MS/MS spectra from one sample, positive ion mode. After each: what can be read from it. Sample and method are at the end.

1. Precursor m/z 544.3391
60.0832:1 86.0971:2[C5H12N+] 104.1075:11[C5H14NO+] 124.9996:3[C2H6O4P+] 166.0618:1 181.0249:1 184.0728:45[C5H15NO4P+] 258.1093:2[C8H21NO6P+] 361.2720:1 485.2496:2 526.3291:29[C28H49NO6P+ loss of H2O] 542.6082:3 544.3384:100[C28H51NO7P+ (precursor)]
Call: Level 3: LPC 20:4 | C28H50NO7P | [M+H]+. Observed at 81 s.

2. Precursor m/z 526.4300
89.0599:5 133.0850:12 177.1116:5 221.1376:2 223.0507:4 239.1482:2 283.1745:2[C12H27O7+] 327.2013:46[C14H31O8+ loss of C13H29N] 335.1777:1 397.0573:3 453.1208:12 509.1843:36 509.4032:12[C27H57O8+ loss of NH3] 526.4314:100[C27H60NO8+ (precursor)]
Call: Likely formula C27H56O8 ([M+NH4]+, ion C27H60NO8+). Likely class: Organooxygen compounds. Confidence 0.91. Observed at 126 s.

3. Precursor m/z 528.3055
59.0648:1 184.0712:1 231.1490:1 313.2500:2 356.3031:2 387.2884:27[C25H39O3+ loss of C2H8NO4P] 469.2718:2[C25H42O6P+ loss of C2H5NO] 475.3756:1 478.3263:1 510.2985:11[C27H45NO6P+ loss of H2O] 511.3205:1 511.3862:4 511.4289:2 528.3083:100[C27H47NO7P+ (precursor)]
Call: Lipid: LPE 22:5 (C27H46NO7P, [M+H]+). The chain is known only by its carbons and double bonds. Observed at 96 s.

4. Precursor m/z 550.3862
86.0978:1 104.1077:3[C5H14NO+] 119.0860:1[C9H11+] 124.9998:1 184.0730:17[C5H15NO4P+] 258.1098:1 532.3701:10 533.2811:6 550.3866:100[C28H57NO7P+ (precursor)]
Call: LPC 20:1, C28H56NO7P, [M+H]+; lysophosphatidylcholine by its class-specific fragments. Double-bond position and branching are not determined. Observed at 160 s.

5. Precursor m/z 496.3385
60.0830:2 71.0747:1 86.0972:6[C5H12N+] 104.1070:22[C5H14NO+] 124.9996:11[C2H6O4P+] 163.0150:1 166.0623:5[C5H13NO3P+] 184.0726:71[C5H15NO4P+] 258.1098:7[C8H21NO6P+] 313.2737:17[C19H37O3+ loss of C5H14NO4P] 419.2556:7[C21H40O6P+ loss of C3H11NO] 478.3285:79[C24H49NO6P+ loss of H2O] 494.7651:7 496.3390:100[C24H51NO7P+ (precursor)]
Call: lysophosphatidylcholine; LPC 16:0; C24H50NO7P; [M+H]+. Observed at 106 s.

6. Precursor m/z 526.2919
131.0856:1 133.0975:1 227.1998:9[C14H27O2+] 311.2410:1 337.2668:1 354.2790:2[C24H36NO+ loss of C3H9O6P] 385.2745:39[C25H37O3+ loss of C2H8NO4P] 467.2685:2 468.3131:1 473.3662:1 491.3709:1 508.2817:12[C27H43NO6P+ loss of H2O] 509.3728:4 526.2938:100[C27H45NO7P+ (precursor)]
Call: LPE 22:6, C27H44NO7P, [M+H]+; lysophosphatidylethanolamine by its class-specific fragments. The chain is known only by its carbons and double bonds. Observed at 76 s.

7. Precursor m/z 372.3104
95.0853:7[C7H11+] 121.1001:7[C9H13+] 123.1175:8[C9H15+] 133.1009:8[C10H13+] 161.1328:7[C12H17+] 163.1452:7 165.1636:7[C12H21+] 245.2258:51[C18H29+ loss of C3H13NO4] 263.2350:88[C18H31O+ loss of C3H11NO3] 283.2620:100[C18H35O2+ loss of C3H7NO2] 337.2752:73 355.1130:15 355.2841:54[C21H39O4+ loss of NH3] 372.3121:45[C21H42NO4+ (precursor)]
Call: [M+NH4]+ of MG 18:2, C21H38O4. Confidence 0.94. Observed at 138 s.

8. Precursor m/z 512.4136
89.0602:5[C4H9O2+] 133.0850:12[C6H13O3+] 177.1109:6[C8H17O4+] 221.1396:2 239.1506:1 283.1752:2[C12H27O7+] 309.1853:1 327.2013:49[C14H31O8+ loss of C12H27N] 431.3795:1 441.3744:1 459.3865:2 477.3922:2 495.3910:13[C26H55O8+ loss of NH3] 512.4158:100[C26H58NO8+ (precursor)]
Call: Likely formula C26H54O8 ([M+NH4]+, ion C26H58NO8+). Confidence 0.97. Observed at 97 s.
Candidates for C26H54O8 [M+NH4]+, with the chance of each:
  Dodecylheptaglycol, CCCCCCCCCCCCOCCOCCOCCOCCOCCOCCOCCO, p=0.18
  CCCCCCCCCCC(C)OCCOCCOCCOCCOCCOCCOCCO (in silico), p=0.07
  CCCCCCCC(CCCC)OCCOCCOCCOCCOCCOCCOCCO, p=0.06
  something else, p=0.69

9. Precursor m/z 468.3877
89.0597:8 133.0842:12 177.1101:6 195.1197:2 239.1484:3[C10H23O6+] 265.1661:1 282.2938:1 283.1746:63[C12H27O7+ loss of C12H27N] 415.3008:1 415.3247:1 433.3461:1 433.3898:1 451.3636:21[C24H51O7+ loss of NH3] 468.3882:100[C24H54NO7+ (precursor)]
Call: Likely formula C24H50O7 ([M+NH4]+, ion C24H54NO7+). Likely class: Organooxygen compounds. Confidence 0.98. Observed at 97 s.
Candidates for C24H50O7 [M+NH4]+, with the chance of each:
  Hexaethylene glycol monododecyl ether, CCCCCCCCCCCCOCCOCCOCCOCCOCCOCCO, p=0.45
  CCCCCCCCCCC(C)OCCOCCOCCOCCOCCOCCO (in silico), p=0.04
  CCCCCCCC(CCCC)OCCOCCOCCOCCOCCOCCO, p=0.03
  something else, p=0.48

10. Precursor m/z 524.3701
60.0834:1 86.0974:4 104.1072:16[C5H14NO+] 124.9999:7[C2H6O4P+] 163.0152:1 166.0626:3[C5H13NO3P+] 184.0727:52[C5H15NO4P+] 258.1100:5[C8H21NO6P+] 341.3049:11[C21H41O3+ loss of C5H14NO4P] 447.2860:5[C23H44O6P+ loss of C3H11NO] 506.3592:65[C26H53NO6P+ loss of H2O] 522.7056:7 524.3695:100[C26H55NO7P+ (precursor)]
Call: lysophosphatidylcholine; LPC 18:0; C26H54NO7P; [M+H]+. Branching and the place of the chain on the backbone are not determined. Observed at 145 s.

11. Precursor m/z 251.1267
77.0400:2 79.0557:2 105.0695:12[C8H9+ loss of C6H10O4] 121.0290:5[C7H5O2+ loss of C7H14O2] 123.1170:3 133.0645:100[C9H9O+ loss of C5H10O3] 135.1165:2 149.0235:20[C8H5O3+ loss of C6H14O] 149.0595:2 151.0769:2 177.0585:6 193.1017:2 209.1181:4[C12H17O3+ loss of C2H2O] 251.1270:34[C14H19O4+ (precursor)]
Call: Best ion formula, uncertain: C14H19O4+. Likely class: Benzene and substituted derivatives. Confidence 0.81. Observed at 54 s.

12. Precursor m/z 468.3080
86.0955:1[C5H12N+] 104.1072:4[C5H14NO+] 125.0003:1[C2H6O4P+] 184.0735:20[C5H15NO4P+] 279.2351:1 387.3238:2 415.3243:1 415.3622:2 432.3574:2 433.3361:2 450.2990:11[C22H45NO6P+ loss of H2O] 450.3675:1 451.3575:2 468.3086:100[C22H47NO7P+ (precursor)]
Call: [M+H]+ of LPC 14:0, C22H46NO7P (rule-based lipid annotation). Observed at 73 s.

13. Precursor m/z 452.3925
89.0599:12 133.0848:19 151.0959:2 177.1112:5 195.1226:3 239.1489:90[C10H23O6+] 435.3669:47[C24H51O6+ loss of NH3] 452.3938:100[C24H54NO6+ (precursor)]
Call: Likely formula C24H50O6 ([M+NH4]+, ion C24H54NO6+). Likely class: Organooxygen compounds. Confidence 0.98. Observed at 153 s.
Candidates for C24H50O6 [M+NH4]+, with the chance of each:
  CCCCCCCCCCCCCCOCCOCCOCCOCCOCCO, p=0.43
  CCCCCCCCCCCCC(C)OCCOCCOCCOCCOCCO (in silico), p=0.05
  something else, p=0.52

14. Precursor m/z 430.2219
111.0437:7[C6H7O2+] 119.0860:54[C9H11+] 133.0646:34[C9H9O+] 135.0806:11[C9H11O+] 151.0747:9[C9H11O2+] 261.1080:7 263.1264:38[C15H19O4+ loss of C9H13NO2] 279.1216:58[C15H19O5+ loss of C9H13NO] 349.3059:6 395.1837:41[C24H27O5+ loss of H2O + NH3] 395.3094:6 413.1953:100[C24H29O6+ loss of NH3] 413.3243:10 430.2223:90[C24H32NO6+ (precursor)]
Call: Likely formula C24H28O6 ([M+NH4]+, ion C24H32NO6+). Confidence 0.97. Observed at 43 s.

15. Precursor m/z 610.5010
277.2147:5[C18H29O2+] 279.2312:20[C18H31O2+] 293.2478:3 297.2440:3 315.2526:3 389.3408:5[C26H45O2+] 403.3497:6 435.3431:8 461.3647:3 539.4417:9[C36H59O3+ loss of H9NO3] 557.4534:37[C36H61O4+ loss of 2 H2O + NH3] 575.4658:100[C36H63O5+ loss of H2O + NH3] 593.4759:77[C36H65O6+ loss of NH3] 610.5008:42[C36H68NO6+ (precursor)]
Call: Likely formula C36H64O6 ([M+NH4]+, ion C36H68NO6+). Confidence 0.98. Observed at 121 s.

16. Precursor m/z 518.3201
86.0968:1[C5H12N+] 104.1070:10[C5H14NO+] 146.9805:6[C2H5NaO4P+] 313.2737:10[C19H37O3+] 415.2223:2 459.2479:89[C21H41NaO7P+ loss of C3H9N] 516.6793:2 518.3212:100[C24H50NNaO7P+ (precursor)]
Call: [M+Na]+ of LPC 16:0, C24H50NO7P; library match, given at the level the spectrum supports. Compound class: lysophosphatidylcholine. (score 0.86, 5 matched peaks). Observed at 98 s.

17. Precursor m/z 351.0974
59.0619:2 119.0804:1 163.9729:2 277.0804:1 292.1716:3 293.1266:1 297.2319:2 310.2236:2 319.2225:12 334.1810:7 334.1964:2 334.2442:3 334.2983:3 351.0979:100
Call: Unassigned. Observed at 68 s.

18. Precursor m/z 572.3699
104.1068:3[C5H14NO+] 124.9988:1[C2H6O4P+] 184.0726:13[C5H15NO4P+] 258.1082:1 371.2256:1 372.2328:2 373.2329:2[C16H38O7P+ loss of C14H17N] 554.3615:7[C30H53NO6P+ loss of H2O] 555.4316:1 570.5473:1 572.3701:100[C30H55NO7P+ (precursor)]
Call: Level 3: LPC 22:4 | C30H54NO7P | [M+H]+. Double-bond position and branching are not determined. Observed at 113 s.

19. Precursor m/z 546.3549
86.0967:1 104.1069:5[C5H14NO+] 124.9992:1[C2H6O4P+] 184.0726:28[C5H15NO4P+] 258.1089:1 363.2877:1 469.2709:1 528.3438:14[C28H51NO6P+ loss of H2O] 544.6208:1 546.3538:100[C28H53NO7P+ (precursor)]
Call: LPC 20:3, C28H52NO7P, [M+H]+; lysophosphatidylcholine by its class-specific fragments. Observed at 96 s.

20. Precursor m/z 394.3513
89.0596:16 107.0701:1 133.0854:18 151.0974:3 177.1128:5 195.1223:100[C8H19O5+ loss of C13H29N] 377.3252:74[C21H45O5+ loss of NH3] 394.3509:58[C21H48NO5+ (precursor)]
Call: Likely formula C21H44O5 ([M+NH4]+, ion C21H48NO5+). Likely class: Organooxygen compounds. Confidence 0.95. Observed at 128 s.
Candidates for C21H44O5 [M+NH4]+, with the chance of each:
  2-[2-[2-(2-tridecoxyethoxy)ethoxy]ethoxy]ethanol, CCCCCCCCCCCCCOCCOCCOCCOCCO, p=0.26
  2-[2-[2-[2-(11-methyldodecoxy)ethoxy]ethoxy]ethoxy]ethanol, CC(C)CCCCCCCCCCOCCOCCOCCOCCO, p=0.03
  something else, p=0.71

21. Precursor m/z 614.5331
97.1015:3 179.1382:3 207.1736:3 245.2265:13[C18H29+] 263.2360:24[C18H31O+] 281.2466:100[C18H33O2+] 299.2582:36[C18H35O3+] 317.2681:87[C18H37O4+] 419.3524:3 543.4779:3 561.4807:17 579.4957:45[C36H67O5+ loss of H2O + NH3] 597.5093:44[C36H69O6+ loss of NH3] 614.5364:39[C36H72NO6+ (precursor)]
Call: Likely formula C36H68O6 ([M+NH4]+, ion C36H72NO6+). Confidence 0.91. Observed at 172 s.

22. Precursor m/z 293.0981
56.0518:2 60.0473:1 74.0617:3 86.0611:5 88.0392:3[C3H6NO2+] 102.0564:2 104.0705:1[C4H10NO2+ loss of C6H7NO6] 114.0546:5[C5H8NO2+ loss of C5H9NO6] 132.0652:43[C5H10NO3+ loss of C5H7NO5] 134.0417:1 160.0598:73[C6H10NO4+ from *CCN(CC(=O)O)CC(=O)O] 247.0921:6[C9H15N2O6+ loss of CH2O2] 293.0978:100[C10H17N2O8+ (precursor)]
Call: [M+H]+, C10H16N2O8, O=C(O)CN(CCN(CC(=O)O)CC(=O)O)CC(=O)O, EDTA [level 2] Isomers are not excluded. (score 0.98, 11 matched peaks). Observed at 21 s.

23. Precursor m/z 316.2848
57.0707:3 81.0704:3 95.0857:4 109.0995:3 111.1165:3 135.1161:3 141.1281:4 221.2295:3 235.2425:3 245.2259:7[C18H29+ loss of H9NO3] 253.2555:6 263.2359:13[C18H31O+ loss of 2 H2O + NH3] 281.2469:100[C18H33O2+ loss of H2O + NH3] 299.2577:45[C18H35O3+ loss of NH3]
Call: The ion is C18H38NO3+. Confidence 1.00. Observed at 65 s.

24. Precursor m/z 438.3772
89.0603:13 133.0854:17 151.0951:3 177.1122:5 195.1209:2 221.1364:1 239.1492:91[C10H23O6+ loss of C13H29N] 266.2849:1 378.1925:1 421.3538:52[C23H49O6+ loss of NH3] 438.3788:100[C23H52NO6+ (precursor)]
Call: Likely formula C23H48O6 ([M+NH4]+, ion C23H52NO6+). Likely class: Organooxygen compounds. Confidence 0.98. Observed at 130 s.
Candidates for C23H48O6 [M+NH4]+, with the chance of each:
  2-[2-[2-[2-(2-tridecoxyethoxy)ethoxy]ethoxy]ethoxy]ethanol, CCCCCCCCCCCCCOCCOCCOCCOCCOCCO, p=0.20
  CCCCCCCCCCCC(C)OCCOCCOCCOCCOCCO (in silico), p=0.08
  CC(C)CC(C)CCCC(C)CCOCCOCCOCCOCCOCCO, p=0.03
  something else, p=0.69

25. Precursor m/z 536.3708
104.1077:3[C5H14NO+] 184.0717:13[C9H12O4+•] 221.1532:1[C14H21O2+] 223.1695:1[C14H23O2+] 279.2282:2 347.2961:2 419.3102:2 465.3632:1 483.3834:1 501.3886:7 518.3565:5[C27H53NO6P+ loss of H2O] 518.3773:2 519.4066:14 536.3703:100[C27H55NO7P+ (precursor)]
Call: Lipid: LPC 19:1 (C27H54NO7P, [M+H]+). Double-bond position and branching are not determined. Observed at 136 s.

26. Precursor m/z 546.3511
86.0967:1 104.1074:2[C5H14NO+] 146.9806:7[C2H5NaO4P+] 341.3050:12[C21H41O3+] 363.2866:1 443.2550:1 487.2787:48[C23H45NaO7P+ loss of C3H9N] 544.6149:1 546.3520:100[C26H54NNaO7P+ (precursor)]
Call: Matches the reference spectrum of LPC 18:0: C26H54NO7P, ion [M+Na]+. The spectrum gives chain length, not branching or attachment site. Belongs to lysophosphatidylcholine. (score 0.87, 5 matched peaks). Observed at 141 s.

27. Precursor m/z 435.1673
83.0503:1 117.0096:5 135.0220:1 147.0192:5 159.0197:2[C6H8O3P+] 165.0312:11[C5H10O4P+] 183.0416:14 210.9861:1 229.0021:39[C5H11O6P2+] 334.1845:1 361.0896:2 379.1046:9[C15H25O7P2+ loss of C4H8] 417.3340:3 435.1700:100[C19H33O7P2+ (precursor)]
Call: Likely formula C19H32O7P2 ([M+H]+, ion C19H33O7P2+). Likely class: Benzene and substituted derivatives. Confidence 0.93. Observed at 112 s.
Candidates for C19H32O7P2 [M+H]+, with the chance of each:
  CC(C)(C)c1ccc(OP2OCC(CO)(COP(O)O)CO2)c(C(C)(C)C)c1 (in silico), p=0.20
  something else, p=0.80

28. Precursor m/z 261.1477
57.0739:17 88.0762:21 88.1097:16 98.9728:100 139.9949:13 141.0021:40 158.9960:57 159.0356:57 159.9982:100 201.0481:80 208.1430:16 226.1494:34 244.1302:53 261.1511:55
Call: Unassigned. Observed at 170 s.

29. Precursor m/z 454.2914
62.0611:1 155.0095:1 216.0593:1 239.2334:1 282.2782:5[C18H36NO+ loss of C3H9O6P] 313.2728:76[C19H37O3+ loss of C2H8NO4P] 393.2346:3 401.3351:1 419.3244:1 436.2812:19[C21H43NO6P+ loss of H2O] 437.3497:1 454.2912:100[C21H45NO7P+ (precursor)]
Call: lysophosphatidylethanolamine; LPE 16:0; C21H44NO7P; [M+H]+. The spectrum gives chain length, not branching or attachment site. Observed at 100 s.

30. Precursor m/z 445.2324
59.0623:16 105.0328:2[C7H5O+] 117.0677:1 134.0962:2[C9H12N+] 157.1001:2[C12H13+] 159.1140:1 194.1170:9[C11H16NO2+] 211.1435:2[C11H19N2O2+] 224.1067:5[C15H14NO+] 252.1011:1[C16H14NO2+ loss of C8H19NO4] 253.1924:7 271.2056:16[C19H27O+ loss of C5H6N2O5] 427.2907:3 445.2323:100[C24H33N2O6+ (precursor)]
Call: The ion is C24H33N2O6+. Another ion of the same compound would help confirm this. Confidence 0.94. Observed at 35 s.

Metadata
Method: QTOF positive mode
Run type: standard
Material: pooled human plasma standard
Data set: Metabolomics Workbench ST000722 - GNPS - Metabolomics of Diapause in Aedes albopictus
